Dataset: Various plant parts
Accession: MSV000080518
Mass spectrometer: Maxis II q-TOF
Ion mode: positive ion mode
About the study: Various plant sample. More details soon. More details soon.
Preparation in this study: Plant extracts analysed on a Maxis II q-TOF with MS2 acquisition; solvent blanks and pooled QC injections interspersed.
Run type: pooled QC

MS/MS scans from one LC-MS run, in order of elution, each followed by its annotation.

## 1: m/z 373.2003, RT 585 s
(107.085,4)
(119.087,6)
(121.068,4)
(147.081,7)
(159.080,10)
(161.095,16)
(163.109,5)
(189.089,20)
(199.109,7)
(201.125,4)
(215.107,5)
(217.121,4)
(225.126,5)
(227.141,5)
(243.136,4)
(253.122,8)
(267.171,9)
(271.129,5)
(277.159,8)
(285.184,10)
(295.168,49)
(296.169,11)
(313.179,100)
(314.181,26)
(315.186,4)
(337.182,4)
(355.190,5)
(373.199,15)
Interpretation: The ion is C22H29O5+. (p = 1.00).
Assigned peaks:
- 107.085 = C8H11+
- 119.087 = C9H11+
- 147.081 = C10H11O+
- 159.080 = C11H11O+
- 161.095 = C11H13O+
- 189.089 = C12H13O2+
- 199.109 = C14H15O+
- 201.125 = C14H17O+
- 215.107 = C14H15O2+
- 217.121 = C14H17O2+
- 225.126 = C16H17O+
- 227.141 = C16H19O+
- 253.122 = C17H17O2+
- 267.171 = C19H23O+
- 271.129 = C17H19O3+
- 277.159 = C20H21O+ (loss of C2H8O4)
- 285.184 = C19H25O2+ (loss of C3H4O3)
- 295.168 = C20H23O2+ (loss of C2H6O3)
- 313.179 = C20H25O3+ (loss of C2H4O2)
- 355.190 = C22H27O4+ (loss of H2O)
- 373.199 = C22H29O5+ precursor

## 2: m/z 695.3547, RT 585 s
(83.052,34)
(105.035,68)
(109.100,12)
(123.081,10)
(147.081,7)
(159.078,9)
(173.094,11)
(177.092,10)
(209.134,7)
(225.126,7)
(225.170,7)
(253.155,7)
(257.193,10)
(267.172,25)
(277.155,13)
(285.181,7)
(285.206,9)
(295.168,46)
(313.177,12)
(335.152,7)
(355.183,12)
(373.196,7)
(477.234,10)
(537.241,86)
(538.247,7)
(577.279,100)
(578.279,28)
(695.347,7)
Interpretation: The ion is C38H51N2O10+. Another ion of the same compound would help confirm this. (p = 0.90).
Assigned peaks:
- 105.035 = C7H5O+
- 109.100 = C8H13+
- 123.081 = C8H11O+
- 147.081 = C10H11O+
- 159.078 = C6H11N2O3+
- 173.094 = C12H13O+
- 177.092 = C11H13O2+
- 209.134 = C16H17+
- 225.126 = C16H17O+
- 253.155 = C13H21N2O3+
- 285.181 = C14H25N2O4+
- 285.206 = C16H29O4+
- 295.168 = C20H23O2+
- 477.234 = C28H33N2O5+
- 578.279 = C33H40NO8+
- 695.347 = C38H51N2O10+ precursor

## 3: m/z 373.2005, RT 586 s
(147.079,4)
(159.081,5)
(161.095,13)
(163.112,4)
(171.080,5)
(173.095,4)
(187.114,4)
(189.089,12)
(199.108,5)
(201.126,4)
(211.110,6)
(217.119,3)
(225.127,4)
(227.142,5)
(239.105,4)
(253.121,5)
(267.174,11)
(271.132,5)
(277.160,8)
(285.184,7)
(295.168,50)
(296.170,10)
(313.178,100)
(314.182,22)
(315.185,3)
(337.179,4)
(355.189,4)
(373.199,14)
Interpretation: The ion is C22H29O5+. (p = 1.00).
Assigned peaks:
- 147.079 = C10H11O+
- 159.081 = C11H11O+
- 161.095 = C11H13O+
- 171.080 = C12H11O+
- 173.095 = C12H13O+
- 189.089 = C12H13O2+
- 211.110 = C15H15O+
- 227.142 = C16H19O+
- 239.105 = C16H15O2+
- 253.121 = C17H17O2+
- 267.174 = C19H23O+
- 271.132 = C17H19O3+
- 277.160 = C20H21O+ (loss of C2H8O4)
- 285.184 = C19H25O2+ (loss of C3H4O3)
- 295.168 = C20H23O2+ (loss of C2H6O3)
- 313.178 = C20H25O3+ (loss of C2H4O2)
- 337.179 = C22H25O3+ (loss of 2 H2O)
- 355.189 = C22H27O4+ (loss of H2O)
- 373.199 = C22H29O5+ precursor

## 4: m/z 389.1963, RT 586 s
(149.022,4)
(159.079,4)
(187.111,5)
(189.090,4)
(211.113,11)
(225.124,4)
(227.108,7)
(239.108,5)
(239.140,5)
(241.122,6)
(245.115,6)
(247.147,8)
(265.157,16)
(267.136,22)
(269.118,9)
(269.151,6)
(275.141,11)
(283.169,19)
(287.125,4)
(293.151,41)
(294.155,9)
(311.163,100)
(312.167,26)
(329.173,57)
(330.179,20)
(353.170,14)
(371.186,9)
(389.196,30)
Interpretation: Likely formula C22H28O6 ([M+H]+, ion C22H29O6+). (p = 0.92).
Assigned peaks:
- 187.111 = C13H15O+
- 189.090 = C12H13O2+
- 211.113 = C15H15O+
- 227.108 = C15H15O2+
- 239.108 = C16H15O2+
- 239.140 = C17H19O+
- 241.122 = C16H17O2+
- 245.115 = C15H17O3+
- 247.147 = C19H19+
- 265.157 = C19H21O+
- 267.136 = C18H19O2+
- 269.118 = C17H17O3+
- 269.151 = C18H21O2+
- 275.141 = C20H19O+
- 283.169 = C19H23O2+
- 287.125 = C17H19O4+
- 293.151 = C20H21O2+ (loss of C2H8O4)
- 311.163 = C20H23O3+ (loss of C2H6O3)
- 329.173 = C20H25O4+ (loss of C2H4O2)
- 371.186 = C22H27O5+ (loss of H2O)
- 389.196 = C22H29O6+ precursor

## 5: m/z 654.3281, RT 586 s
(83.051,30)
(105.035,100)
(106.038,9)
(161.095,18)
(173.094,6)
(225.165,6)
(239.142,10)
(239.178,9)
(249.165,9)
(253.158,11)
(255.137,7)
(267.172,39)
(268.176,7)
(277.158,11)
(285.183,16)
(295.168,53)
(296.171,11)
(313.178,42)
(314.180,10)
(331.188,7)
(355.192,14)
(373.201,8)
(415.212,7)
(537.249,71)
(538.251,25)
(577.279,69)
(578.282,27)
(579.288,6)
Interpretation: Likely formula C36H44O10 ([M+NH4]+, ion C36H48NO10+). (p = 0.99).
Assigned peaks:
- 83.051 = C5H7O+
- 105.035 = C7H5O+
- 161.095 = C11H13O+
- 173.094 = C12H13O+
- 225.165 = C17H21+
- 239.142 = C17H19O+
- 239.178 = C18H23+
- 249.165 = C19H21+
- 253.158 = C18H21O+
- 255.137 = C17H19O2+
- 267.172 = C19H23O+
- 277.158 = C20H21O+
- 285.183 = C19H25O2+
- 295.168 = C20H23O2+
- 313.178 = C20H25O3+
- 331.188 = C20H27O4+
- 373.201 = C22H29O5+
- 415.212 = C24H31O6+
- 537.249 = C31H37O8+
- 577.279 = C34H41O8+ (loss of C2H7NO2)

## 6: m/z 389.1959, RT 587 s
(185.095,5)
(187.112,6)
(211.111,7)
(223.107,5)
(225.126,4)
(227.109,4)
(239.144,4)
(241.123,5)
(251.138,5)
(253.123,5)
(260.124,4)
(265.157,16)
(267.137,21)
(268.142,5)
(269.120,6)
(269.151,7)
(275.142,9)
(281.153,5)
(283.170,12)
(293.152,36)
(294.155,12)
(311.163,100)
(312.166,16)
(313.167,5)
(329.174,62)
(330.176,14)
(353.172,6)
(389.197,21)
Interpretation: Likely formula C22H28O6 ([M+H]+, ion C22H29O6+). Likely class: Prenol lipids. (p = 0.92).
Assigned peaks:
- 185.095 = C13H13O+
- 187.112 = C13H15O+
- 211.111 = C15H15O+
- 225.126 = C16H17O+
- 239.144 = C17H19O+
- 241.123 = C16H17O2+
- 253.123 = C17H17O2+
- 265.157 = C19H21O+
- 267.137 = C18H19O2+
- 269.120 = C17H17O3+
- 269.151 = C18H21O2+
- 275.142 = C20H19O+
- 281.153 = C19H21O2+
- 283.170 = C19H23O2+
- 293.152 = C20H21O2+ (loss of C2H8O4)
- 311.163 = C20H23O3+ (loss of C2H6O3)
- 329.174 = C20H25O4+ (loss of C2H4O2)
- 353.172 = C22H25O4+ (loss of 2 H2O)
- 389.197 = C22H29O6+ precursor

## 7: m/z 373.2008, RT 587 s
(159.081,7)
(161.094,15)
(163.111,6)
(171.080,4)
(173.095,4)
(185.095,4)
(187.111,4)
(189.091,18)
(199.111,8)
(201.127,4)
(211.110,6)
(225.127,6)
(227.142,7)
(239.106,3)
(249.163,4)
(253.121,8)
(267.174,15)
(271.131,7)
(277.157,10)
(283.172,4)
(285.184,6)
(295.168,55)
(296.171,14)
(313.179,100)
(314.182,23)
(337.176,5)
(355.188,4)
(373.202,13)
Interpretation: The ion is C22H29O5+. (p = 1.00).
Assigned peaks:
- 159.081 = C11H11O+
- 161.094 = C11H13O+
- 163.111 = C11H15O+
- 185.095 = C13H13O+
- 189.091 = C12H13O2+
- 199.111 = C14H15O+
- 201.127 = C14H17O+
- 211.110 = C15H15O+
- 225.127 = C16H17O+
- 227.142 = C16H19O+
- 253.121 = C17H17O2+
- 267.174 = C19H23O+
- 271.131 = C17H19O3+
- 277.157 = C20H21O+ (loss of C2H8O4)
- 285.184 = C19H25O2+ (loss of C3H4O3)
- 295.168 = C20H23O2+ (loss of C2H6O3)
- 313.179 = C20H25O3+ (loss of C2H4O2)
- 337.176 = C22H25O3+ (loss of 2 H2O)
- 355.188 = C22H27O4+ (loss of H2O)
- 373.202 = C22H29O5+ precursor

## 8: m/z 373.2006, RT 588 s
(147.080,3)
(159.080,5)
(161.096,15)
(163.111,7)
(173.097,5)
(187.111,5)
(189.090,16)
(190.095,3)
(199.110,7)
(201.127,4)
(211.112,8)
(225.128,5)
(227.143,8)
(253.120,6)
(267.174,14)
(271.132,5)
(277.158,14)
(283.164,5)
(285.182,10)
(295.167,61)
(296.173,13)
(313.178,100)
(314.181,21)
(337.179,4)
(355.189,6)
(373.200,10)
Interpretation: The ion is C22H29O5+. (p = 1.00).
Assigned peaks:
- 159.080 = C11H11O+
- 161.096 = C11H13O+
- 163.111 = C11H15O+
- 173.097 = C12H13O+
- 187.111 = C13H15O+
- 189.090 = C12H13O2+
- 199.110 = C14H15O+
- 211.112 = C15H15O+
- 225.128 = C16H17O+
- 227.143 = C16H19O+
- 253.120 = C17H17O2+
- 267.174 = C19H23O+
- 271.132 = C17H19O3+
- 277.158 = C20H21O+ (loss of C2H8O4)
- 285.182 = C19H25O2+ (loss of C3H4O3)
- 295.167 = C20H23O2+ (loss of C2H6O3)
- 313.178 = C20H25O3+ (loss of C2H4O2)
- 337.179 = C22H25O3+ (loss of 2 H2O)
- 355.189 = C22H27O4+ (loss of H2O)
- 373.200 = C22H29O5+ precursor

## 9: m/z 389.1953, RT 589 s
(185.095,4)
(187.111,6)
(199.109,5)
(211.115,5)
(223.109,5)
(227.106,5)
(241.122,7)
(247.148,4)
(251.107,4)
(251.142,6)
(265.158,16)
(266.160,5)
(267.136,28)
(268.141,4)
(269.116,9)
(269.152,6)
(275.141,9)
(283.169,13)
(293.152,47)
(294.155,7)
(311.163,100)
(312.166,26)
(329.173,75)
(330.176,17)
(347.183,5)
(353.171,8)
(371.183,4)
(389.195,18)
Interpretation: Likely formula C22H28O6 ([M+H]+, ion C22H29O6+). Likely class: Prenol lipids. (p = 0.93).
Assigned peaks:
- 187.111 = C13H15O+
- 223.109 = C16H15O+
- 227.106 = C15H15O2+
- 241.122 = C16H17O2+
- 247.148 = C19H19+
- 251.142 = C18H19O+
- 265.158 = C19H21O+
- 267.136 = C18H19O2+
- 269.116 = C17H17O3+
- 269.152 = C18H21O2+
- 275.141 = C20H19O+
- 283.169 = C19H23O2+
- 293.152 = C20H21O2+ (loss of C2H8O4)
- 311.163 = C20H23O3+ (loss of C2H6O3)
- 329.173 = C20H25O4+ (loss of C2H4O2)
- 347.183 = C20H27O5+ (loss of C2H2O)
- 353.171 = C22H25O4+ (loss of 2 H2O)
- 371.183 = C22H27O5+ (loss of H2O)
- 389.195 = C22H29O6+ precursor

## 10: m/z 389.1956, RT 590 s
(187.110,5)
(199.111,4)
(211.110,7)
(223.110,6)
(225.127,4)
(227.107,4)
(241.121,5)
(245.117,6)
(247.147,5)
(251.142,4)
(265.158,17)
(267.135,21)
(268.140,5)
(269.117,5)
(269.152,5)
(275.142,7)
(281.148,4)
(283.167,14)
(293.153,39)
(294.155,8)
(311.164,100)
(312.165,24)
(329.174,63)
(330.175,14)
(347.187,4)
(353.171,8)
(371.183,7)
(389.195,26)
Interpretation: Likely formula C22H28O6 ([M+H]+, ion C22H29O6+). Likely class: Prenol lipids. (p = 0.93).
Assigned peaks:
- 187.110 = C13H15O+
- 199.111 = C14H15O+
- 211.110 = C15H15O+
- 223.110 = C16H15O+
- 225.127 = C16H17O+
- 241.121 = C16H17O2+
- 245.117 = C15H17O3+
- 247.147 = C19H19+
- 265.158 = C19H21O+
- 267.135 = C18H19O2+
- 269.117 = C17H17O3+
- 269.152 = C18H21O2+
- 275.142 = C20H19O+
- 283.167 = C19H23O2+
- 293.153 = C20H21O2+ (loss of C2H8O4)
- 311.164 = C20H23O3+ (loss of C2H6O3)
- 329.174 = C20H25O4+ (loss of C2H4O2)
- 347.187 = C20H27O5+ (loss of C2H2O)
- 353.171 = C22H25O4+ (loss of 2 H2O)
- 371.183 = C22H27O5+ (loss of H2O)
- 389.195 = C22H29O6+ precursor

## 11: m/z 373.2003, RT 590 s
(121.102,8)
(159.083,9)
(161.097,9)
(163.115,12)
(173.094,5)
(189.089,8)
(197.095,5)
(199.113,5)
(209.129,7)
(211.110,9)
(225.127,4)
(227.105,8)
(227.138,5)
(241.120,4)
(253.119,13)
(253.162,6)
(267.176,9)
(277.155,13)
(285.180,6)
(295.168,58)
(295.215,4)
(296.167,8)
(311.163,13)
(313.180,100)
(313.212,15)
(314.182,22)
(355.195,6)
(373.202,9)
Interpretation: The ion is C22H29O5+. (p = 1.00).
Assigned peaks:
- 121.102 = C9H13+
- 161.097 = C11H13O+
- 173.094 = C12H13O+
- 189.089 = C12H13O2+
- 197.095 = C14H13O+
- 199.113 = C14H15O+
- 211.110 = C15H15O+
- 225.127 = C16H17O+
- 227.105 = C15H15O2+
- 241.120 = C16H17O2+
- 253.119 = C17H17O2+
- 267.176 = C19H23O+
- 277.155 = C20H21O+ (loss of C2H8O4)
- 295.168 = C20H23O2+ (loss of C2H6O3)
- 311.163 = C20H23O3+ (loss of C2H6O2)
- 313.180 = C20H25O3+ (loss of C2H4O2)
- 373.202 = C22H29O5+ precursor

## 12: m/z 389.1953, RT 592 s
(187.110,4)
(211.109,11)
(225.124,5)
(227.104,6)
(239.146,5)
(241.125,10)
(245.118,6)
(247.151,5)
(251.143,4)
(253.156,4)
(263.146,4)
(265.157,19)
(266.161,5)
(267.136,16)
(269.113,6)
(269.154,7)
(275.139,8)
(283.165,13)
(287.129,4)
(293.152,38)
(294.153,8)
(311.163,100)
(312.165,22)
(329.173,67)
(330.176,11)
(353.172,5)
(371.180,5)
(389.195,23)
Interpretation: Likely formula C22H28O6 ([M+H]+, ion C22H29O6+). (p = 0.92).
Assigned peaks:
- 227.104 = C15H15O2+
- 239.146 = C10H23O6+
- 245.118 = C15H17O3+
- 247.151 = C12H23O5+
- 265.157 = C19H21O+
- 267.136 = C18H19O2+
- 269.154 = C18H21O2+
- 287.129 = C17H19O4+
- 293.152 = C20H21O2+ (loss of C2H8O4)
- 311.163 = C20H23O3+ (loss of C2H6O3)
- 329.173 = C20H25O4+ (loss of C2H4O2)
- 353.172 = C22H25O4+ (loss of 2 H2O)
- 389.195 = C22H29O6+ precursor

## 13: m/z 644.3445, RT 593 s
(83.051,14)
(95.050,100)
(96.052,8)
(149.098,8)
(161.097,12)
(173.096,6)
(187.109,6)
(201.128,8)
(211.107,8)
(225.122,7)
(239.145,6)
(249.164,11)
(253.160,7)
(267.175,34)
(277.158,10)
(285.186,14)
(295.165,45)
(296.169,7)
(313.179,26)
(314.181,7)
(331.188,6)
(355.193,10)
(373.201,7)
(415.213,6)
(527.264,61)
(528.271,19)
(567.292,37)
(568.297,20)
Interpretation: Likely formula C35H46O10 ([M+NH4]+, ion C35H50NO10+). (p = 0.93).
Assigned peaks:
- 83.051 = C5H7O+
- 95.050 = C6H7O+
- 161.097 = C11H13O+
- 173.096 = C12H13O+
- 201.128 = C14H17O+
- 239.145 = C17H19O+
- 249.164 = C19H21+
- 253.160 = C18H21O+
- 267.175 = C19H23O+
- 277.158 = C20H21O+
- 285.186 = C19H25O2+
- 295.165 = C20H23O2+
- 313.179 = C20H25O3+
- 331.188 = C20H27O4+
- 373.201 = C22H29O5+
- 415.213 = C24H31O6+
- 527.264 = C30H39O8+
- 528.271 = C33H38NO5+
- 567.292 = C33H43O8+ (loss of C2H7NO2)

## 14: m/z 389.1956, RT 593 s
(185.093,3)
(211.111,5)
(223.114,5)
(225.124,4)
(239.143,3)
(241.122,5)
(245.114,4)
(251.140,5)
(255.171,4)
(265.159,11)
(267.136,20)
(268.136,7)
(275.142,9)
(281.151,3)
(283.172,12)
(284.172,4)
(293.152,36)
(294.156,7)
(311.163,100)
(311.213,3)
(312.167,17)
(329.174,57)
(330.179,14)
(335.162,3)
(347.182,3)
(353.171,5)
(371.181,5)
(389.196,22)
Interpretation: Likely formula C22H28O6 ([M+H]+, ion C22H29O6+). (p = 0.92).
Assigned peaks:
- 211.111 = C15H15O+
- 223.114 = C16H15O+
- 241.122 = C16H17O2+
- 251.140 = C18H19O+
- 255.171 = C18H23O+
- 265.159 = C19H21O+
- 267.136 = C18H19O2+
- 275.142 = C20H19O+
- 283.172 = C19H23O2+
- 293.152 = C20H21O2+ (loss of C2H8O4)
- 311.163 = C20H23O3+ (loss of C2H6O3)
- 329.174 = C20H25O4+ (loss of C2H4O2)
- 353.171 = C22H25O4+ (loss of 2 H2O)
- 371.181 = C22H27O5+ (loss of H2O)
- 389.196 = C22H29O6+ precursor

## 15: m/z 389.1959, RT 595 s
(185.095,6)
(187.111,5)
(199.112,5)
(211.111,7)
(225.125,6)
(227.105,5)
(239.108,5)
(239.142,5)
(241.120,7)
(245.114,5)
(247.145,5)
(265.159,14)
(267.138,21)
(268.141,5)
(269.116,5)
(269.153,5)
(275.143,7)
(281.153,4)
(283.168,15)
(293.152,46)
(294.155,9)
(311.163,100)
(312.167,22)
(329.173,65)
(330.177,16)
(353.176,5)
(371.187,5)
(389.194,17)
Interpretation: Likely formula C22H28O6 ([M+H]+, ion C22H29O6+). (p = 0.93).
Assigned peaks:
- 185.095 = C13H13O+
- 187.111 = C13H15O+
- 199.112 = C14H15O+
- 211.111 = C15H15O+
- 225.125 = C16H17O+
- 227.105 = C15H15O2+
- 239.108 = C16H15O2+
- 239.142 = C17H19O+
- 241.120 = C16H17O2+
- 247.145 = C19H19+
- 265.159 = C19H21O+
- 267.138 = C18H19O2+
- 269.116 = C17H17O3+
- 269.153 = C18H21O2+
- 275.143 = C20H19O+
- 281.153 = C19H21O2+
- 283.168 = C19H23O2+
- 293.152 = C20H21O2+ (loss of C2H8O4)
- 311.163 = C20H23O3+ (loss of C2H6O3)
- 329.173 = C20H25O4+ (loss of C2H4O2)
- 353.176 = C22H25O4+ (loss of 2 H2O)
- 371.187 = C22H27O5+ (loss of H2O)
- 389.194 = C22H29O6+ precursor

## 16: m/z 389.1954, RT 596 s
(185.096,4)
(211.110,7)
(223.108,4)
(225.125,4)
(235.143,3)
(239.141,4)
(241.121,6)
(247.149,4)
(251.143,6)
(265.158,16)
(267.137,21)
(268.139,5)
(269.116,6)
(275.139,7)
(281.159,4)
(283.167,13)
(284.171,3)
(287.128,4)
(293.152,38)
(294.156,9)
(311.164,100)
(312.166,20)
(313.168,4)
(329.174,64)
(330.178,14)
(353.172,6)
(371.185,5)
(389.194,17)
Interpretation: Likely formula C22H28O6 ([M+H]+, ion C22H29O6+). Likely class: Prenol lipids. (p = 0.93).
Assigned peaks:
- 211.110 = C15H15O+
- 239.141 = C17H19O+
- 241.121 = C16H17O2+
- 247.149 = C19H19+
- 251.143 = C18H19O+
- 265.158 = C19H21O+
- 267.137 = C18H19O2+
- 269.116 = C17H17O3+
- 283.167 = C19H23O2+
- 293.152 = C20H21O2+ (loss of C2H8O4)
- 311.164 = C20H23O3+ (loss of C2H6O3)
- 329.174 = C20H25O4+ (loss of C2H4O2)
- 353.172 = C22H25O4+ (loss of 2 H2O)
- 371.185 = C22H27O5+ (loss of H2O)
- 389.194 = C22H29O6+ precursor

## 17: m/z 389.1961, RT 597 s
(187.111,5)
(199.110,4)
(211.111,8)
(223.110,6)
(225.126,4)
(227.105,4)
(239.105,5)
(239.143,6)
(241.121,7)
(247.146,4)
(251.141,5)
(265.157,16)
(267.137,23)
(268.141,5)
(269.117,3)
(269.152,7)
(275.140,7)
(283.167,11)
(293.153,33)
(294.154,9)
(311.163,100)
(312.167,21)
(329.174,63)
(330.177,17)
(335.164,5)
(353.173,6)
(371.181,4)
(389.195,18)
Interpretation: Likely formula C22H28O6 ([M+H]+, ion C22H29O6+). Likely class: Prenol lipids. (p = 0.93).
Assigned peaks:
- 187.111 = C13H15O+
- 199.110 = C14H15O+
- 211.111 = C15H15O+
- 223.110 = C16H15O+
- 225.126 = C16H17O+
- 239.105 = C16H15O2+
- 239.143 = C17H19O+
- 241.121 = C16H17O2+
- 251.141 = C18H19O+
- 265.157 = C19H21O+
- 267.137 = C18H19O2+
- 269.152 = C18H21O2+
- 275.140 = C20H19O+
- 283.167 = C19H23O2+
- 293.153 = C20H21O2+ (loss of C2H8O4)
- 311.163 = C20H23O3+ (loss of C2H6O3)
- 329.174 = C20H25O4+ (loss of C2H4O2)
- 335.164 = C22H23O3+ (loss of 3 H2O)
- 353.173 = C22H25O4+ (loss of 2 H2O)
- 389.195 = C22H29O6+ precursor

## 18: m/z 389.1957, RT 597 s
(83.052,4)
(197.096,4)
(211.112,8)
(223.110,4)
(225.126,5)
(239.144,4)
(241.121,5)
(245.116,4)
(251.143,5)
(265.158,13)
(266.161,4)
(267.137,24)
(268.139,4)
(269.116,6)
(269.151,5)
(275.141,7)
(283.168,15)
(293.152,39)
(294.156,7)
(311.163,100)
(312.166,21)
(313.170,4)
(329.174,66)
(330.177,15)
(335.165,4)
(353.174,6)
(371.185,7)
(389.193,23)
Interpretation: Likely formula C22H28O6 ([M+H]+, ion C22H29O6+). (p = 0.93).
Assigned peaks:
- 211.112 = C15H15O+
- 223.110 = C16H15O+
- 225.126 = C16H17O+
- 239.144 = C17H19O+
- 241.121 = C16H17O2+
- 251.143 = C18H19O+
- 265.158 = C19H21O+
- 267.137 = C18H19O2+
- 269.116 = C17H17O3+
- 269.151 = C18H21O2+
- 275.141 = C20H19O+
- 283.168 = C19H23O2+
- 293.152 = C20H21O2+ (loss of C2H8O4)
- 311.163 = C20H23O3+ (loss of C2H6O3)
- 329.174 = C20H25O4+ (loss of C2H4O2)
- 335.165 = C22H23O3+ (loss of 3 H2O)
- 353.174 = C22H25O4+ (loss of 2 H2O)
- 371.185 = C22H27O5+ (loss of H2O)
- 389.193 = C22H29O6+ precursor

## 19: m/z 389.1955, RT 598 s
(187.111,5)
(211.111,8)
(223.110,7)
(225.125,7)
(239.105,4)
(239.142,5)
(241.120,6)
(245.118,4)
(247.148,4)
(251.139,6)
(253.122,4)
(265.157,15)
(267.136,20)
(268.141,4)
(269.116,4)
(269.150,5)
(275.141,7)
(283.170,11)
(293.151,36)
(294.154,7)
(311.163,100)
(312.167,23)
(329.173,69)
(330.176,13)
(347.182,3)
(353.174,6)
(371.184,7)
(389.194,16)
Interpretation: Likely formula C22H28O6 ([M+H]+, ion C22H29O6+). Likely class: Prenol lipids. (p = 0.93).
Assigned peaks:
- 187.111 = C13H15O+
- 211.111 = C15H15O+
- 223.110 = C16H15O+
- 225.125 = C16H17O+
- 239.105 = C16H15O2+
- 239.142 = C17H19O+
- 241.120 = C16H17O2+
- 265.157 = C19H21O+
- 267.136 = C18H19O2+
- 269.150 = C18H21O2+
- 275.141 = C20H19O+
- 283.170 = C19H23O2+
- 293.151 = C20H21O2+ (loss of C2H8O4)
- 311.163 = C20H23O3+ (loss of C2H6O3)
- 329.173 = C20H25O4+ (loss of C2H4O2)
- 353.174 = C22H25O4+ (loss of 2 H2O)
- 371.184 = C22H27O5+ (loss of H2O)
- 389.194 = C22H29O6+ precursor

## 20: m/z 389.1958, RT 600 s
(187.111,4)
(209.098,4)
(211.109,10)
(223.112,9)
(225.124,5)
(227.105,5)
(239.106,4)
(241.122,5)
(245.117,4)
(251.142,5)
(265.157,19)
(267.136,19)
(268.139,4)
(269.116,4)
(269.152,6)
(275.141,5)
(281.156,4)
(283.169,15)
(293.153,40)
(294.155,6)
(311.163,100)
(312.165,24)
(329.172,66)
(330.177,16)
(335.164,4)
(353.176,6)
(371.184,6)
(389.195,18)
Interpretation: Likely formula C22H28O6 ([M+H]+, ion C22H29O6+). Likely class: Prenol lipids. (p = 0.93).
Assigned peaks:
- 211.109 = C15H15O+
- 223.112 = C16H15O+
- 227.105 = C15H15O2+
- 239.106 = C16H15O2+
- 241.122 = C16H17O2+
- 251.142 = C18H19O+
- 265.157 = C19H21O+
- 267.136 = C18H19O2+
- 269.152 = C18H21O2+
- 275.141 = C20H19O+
- 283.169 = C19H23O2+
- 293.153 = C20H21O2+ (loss of C2H8O4)
- 311.163 = C20H23O3+ (loss of C2H6O3)
- 329.172 = C20H25O4+ (loss of C2H4O2)
- 353.176 = C22H25O4+ (loss of 2 H2O)
- 371.184 = C22H27O5+ (loss of H2O)
- 389.195 = C22H29O6+ precursor

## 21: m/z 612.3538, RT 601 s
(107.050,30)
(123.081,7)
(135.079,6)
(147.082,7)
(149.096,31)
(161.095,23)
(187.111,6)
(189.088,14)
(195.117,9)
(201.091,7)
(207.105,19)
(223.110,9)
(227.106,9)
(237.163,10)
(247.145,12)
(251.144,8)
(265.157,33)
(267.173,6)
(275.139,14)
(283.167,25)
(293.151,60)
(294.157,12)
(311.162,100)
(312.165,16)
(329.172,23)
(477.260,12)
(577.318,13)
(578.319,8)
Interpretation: Likely formula C35H46O8 ([M+NH4]+, ion C35H50NO8+). (p = 0.98).
Assigned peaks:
- 107.050 = C7H7O+
- 123.081 = C8H11O+
- 135.079 = C9H11O+
- 147.082 = C10H11O+
- 149.096 = C10H13O+
- 161.095 = C11H13O+
- 187.111 = C13H15O+
- 195.117 = C15H15+
- 201.091 = C13H13O2+
- 223.110 = C16H15O+
- 227.106 = C15H15O2+
- 237.163 = C18H21+
- 247.145 = C19H19+
- 251.144 = C18H19O+
- 265.157 = C19H21O+
- 267.173 = C19H23O+
- 275.139 = C20H19O+
- 283.167 = C19H23O2+
- 293.151 = C20H21O2+
- 311.162 = C20H23O3+
- 329.172 = C20H25O4+
- 477.260 = C30H37O5+
- 577.318 = C35H45O7+ (loss of H2O + NH3)

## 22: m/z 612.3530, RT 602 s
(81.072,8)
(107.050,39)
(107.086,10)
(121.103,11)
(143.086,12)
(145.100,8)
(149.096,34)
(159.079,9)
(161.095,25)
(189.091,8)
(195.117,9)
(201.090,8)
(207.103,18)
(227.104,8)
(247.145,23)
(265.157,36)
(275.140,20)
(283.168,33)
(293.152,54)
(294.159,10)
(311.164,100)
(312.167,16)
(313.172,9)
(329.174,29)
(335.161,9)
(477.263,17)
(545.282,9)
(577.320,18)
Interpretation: Likely formula C35H46O8 ([M+NH4]+, ion C35H50NO8+). Likely class: Prenol lipids. (p = 0.96).
Assigned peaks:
- 107.050 = C7H7O+
- 107.086 = C8H11+
- 121.103 = C9H13+
- 143.086 = C11H11+
- 145.100 = C11H13+
- 149.096 = C10H13O+
- 159.079 = C11H11O+
- 161.095 = C11H13O+
- 189.091 = C12H13O2+
- 195.117 = C15H15+
- 201.090 = C13H13O2+
- 207.103 = C12H15O3+
- 227.104 = C15H15O2+
- 247.145 = C19H19+
- 265.157 = C19H21O+
- 275.140 = C20H19O+
- 283.168 = C19H23O2+
- 293.152 = C20H21O2+
- 311.164 = C20H23O3+
- 329.174 = C20H25O4+
- 335.161 = C22H23O3+
- 477.263 = C30H37O5+
- 545.282 = C34H41O6+ (loss of CH9NO2)
- 577.320 = C35H45O7+ (loss of H2O + NH3)
